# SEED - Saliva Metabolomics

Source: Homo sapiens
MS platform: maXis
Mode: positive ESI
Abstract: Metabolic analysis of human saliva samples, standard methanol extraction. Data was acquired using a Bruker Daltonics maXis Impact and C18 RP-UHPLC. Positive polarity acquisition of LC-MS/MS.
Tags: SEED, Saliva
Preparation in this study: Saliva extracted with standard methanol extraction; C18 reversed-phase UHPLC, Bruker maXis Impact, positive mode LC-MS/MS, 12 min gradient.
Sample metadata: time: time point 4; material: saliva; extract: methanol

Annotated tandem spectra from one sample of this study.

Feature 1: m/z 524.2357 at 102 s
86.0973:142[C5H12N+] 133.0613:149[C4H9N2O3+] 136.0763:999[C8H10NO+] 137.0793:94 185.0569:46[C7H9N2O4+] 213.0511:99[C8H9N2O5+] 230.0773:63[C8H12N3O5+] 231.0621:235[C8H11N2O6+] 248.0885:265[C8H14N3O6+] 249.1606:510[C14H21N2O2+] 250.1645:83 251.1031:83[C12H15N2O4+] 277.1556:101[C15H21N2O3+] 279.0980:125[C13H15N2O5+] 392.1826:72[C19H26N3O6+ (C4H8N2O3 lost)] 411.1508:67[C17H23N4O8+ (C6H11NO lost)]
Call: Ion C23H34N5O9+, likely [M+H]+ of C23H33N5O9; structure open. Class: Polypeptides. (p = 1.00)

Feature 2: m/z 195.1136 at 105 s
70.0663:166[C4H8N+ (C6H7NO2 lost)] 98.0610:999[C5H8NO+ (C5H7NO lost)] 99.0648:54 107.0503:56[C7H7O+ (C3H8N2O lost)] 135.0443:67[C8H7O2+ (C2H8N2 lost)] 138.0669:100 195.1136:376[C10H15N2O2+ precursor]
Call: The ion is C10H15N2O2+. (p = 1.00)

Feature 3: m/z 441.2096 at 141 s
70.0662:385[C4H8N+] 71.0689:58 98.0607:146[C5H8NO+] 115.0872:114[C5H11N2O+] 126.0555:197[C6H8NO2+] 127.0516:136[C5H7N2O2+] 127.0872:912[C6H11N2O+] 128.0906:195 129.1025:439[C6H13N2O+] 130.0502:123[C5H8NO3+] 130.1053:92 147.0770:397[C5H11N2O3+] 155.0459:86[C6H7N2O3+] 155.0820:733[C7H11N2O2+] 156.0849:157 157.0963:82 167.1182:83[C9H15N2O+] 172.0733:47[C6H10N3O3+] 186.1245:310[C8H16N3O2+] 187.1270:80 195.1136:131[C10H15N2O2+] 196.1146:53 198.1235:66 224.1043:60[C10H14N3O3+] 226.1190:243[C10H16N3O3+] 227.1037:127 244.1298:999[C10H18N3O4+ (C8H11N3O3 lost)] 245.1323:270 252.1349:96[C12H18N3O3+ (C6H11N3O4 lost)] 283.1401:113[C12H19N4O4+ (C6H10N2O3 lost)] 283.1771:472 284.1801:238 312.6812:51 380.2296:393 381.2320:295 382.2360:50
Call: Ion C18H29N6O7+, likely [M+H]+ of C18H28N6O7; structure open. (p = 0.93).
Possible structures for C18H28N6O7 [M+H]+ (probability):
- NC(=O)CCC(NC(=O)C1CCCN1C(=O)C1CCCN1C(=O)CNC(N)=O)C(=O)O (in silico) 0.17
- something else 0.83

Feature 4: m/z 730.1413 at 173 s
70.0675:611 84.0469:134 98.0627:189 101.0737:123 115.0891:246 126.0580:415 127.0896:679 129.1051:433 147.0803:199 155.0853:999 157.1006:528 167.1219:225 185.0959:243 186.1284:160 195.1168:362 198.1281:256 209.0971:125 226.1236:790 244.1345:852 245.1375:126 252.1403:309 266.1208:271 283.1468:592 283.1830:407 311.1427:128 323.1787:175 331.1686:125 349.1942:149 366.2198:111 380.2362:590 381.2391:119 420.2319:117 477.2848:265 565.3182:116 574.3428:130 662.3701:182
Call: Not annotated.

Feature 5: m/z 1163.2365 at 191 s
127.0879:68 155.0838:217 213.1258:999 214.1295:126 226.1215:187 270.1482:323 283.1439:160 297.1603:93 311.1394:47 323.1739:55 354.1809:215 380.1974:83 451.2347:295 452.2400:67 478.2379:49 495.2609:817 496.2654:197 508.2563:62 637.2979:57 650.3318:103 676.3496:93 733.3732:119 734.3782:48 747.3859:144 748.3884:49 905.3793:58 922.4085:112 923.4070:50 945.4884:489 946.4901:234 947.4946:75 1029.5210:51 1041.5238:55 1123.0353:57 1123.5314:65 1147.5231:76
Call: Unassigned.

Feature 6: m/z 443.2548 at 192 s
70.0667:162 142.0890:112 187.1105:396[C11H13N3+•] 229.1571:999[C11H21N2O3+] 230.1610:142
Call: Ion C20H35N4O7+, likely [M+H]+ of C20H34N4O7; structure open. (p = 0.97).
Possible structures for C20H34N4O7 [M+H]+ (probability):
- CC(C)CC(NC(=O)C1CCCN1C(=O)C(NC(=O)C(N)CC(=O)O)C(C)C)C(=O)O (in silico) 0.07
- CCC(C)C(NC(=O)C1CCCN1C(=O)C(NC(=O)C(N)CC(=O)O)C(C)C)C(=O)O (in silico) 0.04
- something else 0.89

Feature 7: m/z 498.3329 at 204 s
70.0665:188[C4H8N+] 86.0977:134[C5H12N+] 120.0818:172[C8H10N+] 129.1038:172[C6H13N2O+] 139.0519:46[C6H7N2O2+] 183.1513:999[C10H19N2O+] 184.1543:104 185.1670:152[C10H21N2O+] 189.1263:240[C11H15N3+•] 211.1462:499[C11H19N2O2+] 212.1494:80 213.1636:58[C16H21+] 240.0997:106[C10H14N3O4+] 240.1371:78 268.0951:130[C11H14N3O5+] 286.1789:883 287.1831:141 322.6593:61 397.1407:54 402.2041:117 402.7046:67
Call: Ion C24H44N5O6+, likely [M+H]+ of C24H43N5O6; structure open. Class: Polypeptides. (p = 0.98)

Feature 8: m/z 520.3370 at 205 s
87.0453:53[C4H7O2+] 89.0612:775[C4H9O2+ (piece *CCOCCO)] 133.0876:999[C6H13O3+ (piece *CCOCCOCCO)] 134.0905:75 177.1139:350[C8H17O4+ (piece *CCOCCOCCOCCO)] 221.1402:58[C10H21O5+ (piece *CCOCCOCCOCCOCCO)] 503.3105:115[C22H47O12+ (NH3 lost)]
Call: [M+NH4]+ of undecaethylene glycol (C22H46O12); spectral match. OCCOCCOCCOCCOCCOCCOCCOCCOCCOCCOCCO. Belongs to Organic oxygen compounds > Organooxygen compounds.

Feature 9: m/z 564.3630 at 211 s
87.0448:49[C4H7O2+] 89.0609:719[C4H9O2+] 110.0735:54 131.0715:61[C6H11O3+] 133.0873:999[C6H13O3+] 134.0912:114 136.0764:100 177.1137:380[C8H17O4+] 221.1427:57 279.1348:65 547.3376:164[C24H51O13+ (NH3 lost)] 548.3392:42
Call: Formula C24H50O13, ion [M+NH4]+. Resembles dodecaethylene glycol (OCCOCCOCCOCCOCCOCCOCCOCCOCCOCCOCCOCCO) but not peak for peak; possibly an isomer. Class: Organooxygen compounds.

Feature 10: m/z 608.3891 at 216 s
87.0435:40[C4H7O2+] 89.0611:499[C4H9O2+] 90.0648:48 110.0718:62 131.0723:46 133.0872:999[C6H13O3+] 134.0906:68 136.0767:88 175.0998:46 177.1136:424[C8H17O4+] 178.1176:50 183.1506:49 221.1411:75 265.1648:47[C12H25O6+] 591.3623:162 592.3707:75 608.3868:62[C26H58NO14+ precursor]
Call: Formula C26H54O14, ion [M+NH4]+. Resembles HO-PEG13-OH (OCCOCCOCCOCCOCCOCCOCCOCCOCCOCCOCCOCCOCCO) but not peak for peak; possibly an isomer.

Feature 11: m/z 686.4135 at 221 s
70.0672:55 86.0982:105 136.0768:46[C8H10NO+] 171.0779:86[C7H11N2O3+] 183.1513:221[C10H19N2O+] 185.1644:42 189.0895:104[C8H9N6+] 189.1256:55[C8H17N2O3+] 211.1463:224[C11H19N2O2+] 244.1298:41[C10H18N3O4+] 284.1631:625 285.1670:103 286.1787:999 287.1820:120 302.1735:381 303.1777:62 373.2485:95 385.2477:46 401.2422:180 402.2463:58
Call: Ion C31H56N7O10+, likely [M+H]+ of C31H55N7O10; structure open. Class: Carboxylic acids and derivatives. (p = 0.92)

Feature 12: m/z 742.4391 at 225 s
70.0666:48 183.1508:418[C10H19N2O+] 184.1539:47 185.1659:100[C10H21N2O+] 187.1098:127[C8H15N2O3+] 211.1459:999[C11H19N2O2+] 212.1489:125 213.1604:135[C11H21N2O2+] 215.1047:102 219.1353:42 282.2197:137[C15H28N3O2+] 310.2150:950[C16H28N3O3+] 311.2181:194 312.1579:452 313.1613:84 318.2045:43 395.3053:77 397.2467:86 423.2994:202 424.3023:55 425.2418:511 426.2460:136 496.3166:86 524.3109:464 525.3138:141 528.3417:418 529.3453:141 538.3262:49 637.3948:113[C31H53N6O8+ (C3H7NO3 lost)] 638.3995:45
Call: Ion C34H60N7O11+, likely [M+H]+ of C34H59N7O11; structure open. (p = 0.96)

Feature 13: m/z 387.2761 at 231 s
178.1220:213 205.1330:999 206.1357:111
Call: The ion is C20H36N4NaO2+. (p = 0.98)

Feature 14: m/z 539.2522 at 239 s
70.0667:122 110.0718:45[C5H8N3+] 120.0819:128[C8H10N+] 186.0927:64[C12H12NO+] 217.1332:48[C13H17N2O+] 231.1152:85[C13H15N2O2+] 249.1244:201[C13H17N2O3+] 263.1403:999[C14H19N2O3+] 264.1431:207
Call: The ion is C28H35N4O7+. (p = 1.00)

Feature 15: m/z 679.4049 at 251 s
86.0973:58[C5H12N+] 120.0816:466[C8H10N+] 121.0857:40 173.1296:273[C8H17N2O2+] 199.1814:103[C11H23N2O+] 201.1249:600[C9H17N2O3+] 202.1270:65 219.1346:91[C9H19N2O4+] 227.1770:62[C12H23N2O2+] 233.1661:153[C14H21N2O+] 261.1605:207[C15H21N2O2+] 262.1654:43 296.1978:42[C15H26N3O3+] 303.1722:140[C17H23N2O3+] 330.1850:49 348.1937:999[C18H26N3O4+] 349.1967:231 433.2830:105 443.2660:70 461.2776:413 462.2820:135 546.3642:42 556.3530:41 574.3613:105[C30H48N5O6+ (C3H7NO3 lost)] 575.3639:48
Call: Ion C33H55N6O9+, likely [M+H]+ of C33H54N6O9; structure open. Class: Polypeptides. (p = 0.99)

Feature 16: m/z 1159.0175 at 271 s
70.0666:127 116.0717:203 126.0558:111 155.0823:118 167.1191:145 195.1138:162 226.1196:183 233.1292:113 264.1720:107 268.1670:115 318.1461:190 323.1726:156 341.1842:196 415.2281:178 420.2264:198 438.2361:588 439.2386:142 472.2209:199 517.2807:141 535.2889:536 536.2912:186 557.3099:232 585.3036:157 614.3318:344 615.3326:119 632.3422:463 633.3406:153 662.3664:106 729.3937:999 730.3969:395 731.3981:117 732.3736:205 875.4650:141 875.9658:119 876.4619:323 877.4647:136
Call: No annotation.

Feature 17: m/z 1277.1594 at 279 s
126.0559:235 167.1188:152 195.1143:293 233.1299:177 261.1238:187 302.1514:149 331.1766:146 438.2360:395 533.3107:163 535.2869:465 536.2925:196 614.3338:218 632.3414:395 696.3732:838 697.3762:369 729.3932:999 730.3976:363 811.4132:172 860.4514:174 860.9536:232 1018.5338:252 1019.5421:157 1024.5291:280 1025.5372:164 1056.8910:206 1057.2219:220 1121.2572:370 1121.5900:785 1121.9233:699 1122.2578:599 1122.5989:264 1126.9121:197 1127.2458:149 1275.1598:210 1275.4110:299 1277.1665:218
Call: Not annotated.

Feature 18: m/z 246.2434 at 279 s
70.0655:55 83.0850:14[C6H11+ (C8H21NO2 lost)] 88.0751:164 102.0923:70 106.0862:151 115.0560:14 124.0881:16 170.0534:15 184.2091:27 202.2175:48[C12H28NO+ (C2H4O lost)] 228.2331:247[C14H30NO+ (H2O lost)] 229.2336:32 246.2429:999[C14H32NO2+ precursor]
Call: The ion is C14H32NO2+. (p = 1.00)
